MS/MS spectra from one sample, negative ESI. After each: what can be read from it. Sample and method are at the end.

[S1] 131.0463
strong (>30%): 73.0295 [C3H5O2- loss of CH2N2O] 87.0563 [C3H7N2O- loss of CO2] 74.0247 [C2H4NO2- loss of C2H3NO] 101.0244 131.0461 [C4H7N2O3- precursor] 75.0088 [C2H3O3- loss of C2H4N2] 59.0137 [C2H3O2- loss of C2H4N2O]
medium (5-30%): 89.0437 88.0405 [C3H6NO2- loss of HNCO] 113.0241 71.0139 [C3H3O2- loss of CH4N2O] 85.0296 87.0449 114.0199 [C4H4NO3- loss of NH3] 113.0359 [C4H5N2O2- loss of H2O] 58.0296 [C2H4NO- loss of C2H3NO2]
Result: Ion formula C4H7N2O3-; adduct and structure open. Class: Carboxylic acids and derivatives. Observed at 10.2 min. CE 40.

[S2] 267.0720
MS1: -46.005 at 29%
strong (>30%): 87.0086 [C3H3O3-] 59.0136 [C2H3O2-] 117.0192 [C4H5O4-] 129.0193 [C5H5O4-]
medium (5-30%): 101.0242 [C4H5O3-] 99.0086 [C4H3O3-] 71.0138 [C3H3O2-] 89.0243 [C3H5O3-] 75.0087 [C2H3O3-] 74.0247 141.0193 [C6H5O4-] 113.0244 [C5H5O3-] 73.0294 [C3H5O2-] 85.0294 [C4H5O2-] 72.9930 [C2HO3-] 97.0290 [C5H5O2-] 147.0296 [C5H7O5-] 159.0293 [C6H7O5-] 68.9981 [C3HO2-] 125.0242 [C6H5O3-]
weak (<5%): 105.0190 [C3H5O4-] 131.0347 [C5H7O4-] 154.0618 132.0662 83.0138
Result: Ion formula C9H15O9-; adduct and structure open. Observed at 10.2 min. CE 40.

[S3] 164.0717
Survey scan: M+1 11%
strong (>30%): 147.0450 [C9H7O2- loss of NH3] 164.0717 [C9H10NO2- precursor] 72.0090 [C2H2NO2- loss of C7H8]
medium (5-30%): 79.9572 100.0403 [C4H6NO2- loss of C5H4] 63.9622 76.9702 149.0149 91.0553 [C7H7- (piece *Cc1ccccc1)]
weak (<5%): 60.9752 77.9781 80.9651
Result: [M-H]- of C9H11NO2: Phenylalanine, NC(Cc1ccccc1)C(=O)O. Class: Carboxylic acids and derivatives. Observed at 10.2 min. CE 40.
Candidates for C9H11NO2 [M-H]-, with the chance of each: 0.96 Phenylalanine, NC(Cc1ccccc1)C(=O)O | 0.04 not listed

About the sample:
Organism listed for the study: Homo sapiens
Mass spectrometer: Thermo Q Exactive Plus Orbitrap
Sample metadata: material: Brain; chromatography: HILIC; Water''s Xbridge amide (100 x 3mm, 3.5 um)
Data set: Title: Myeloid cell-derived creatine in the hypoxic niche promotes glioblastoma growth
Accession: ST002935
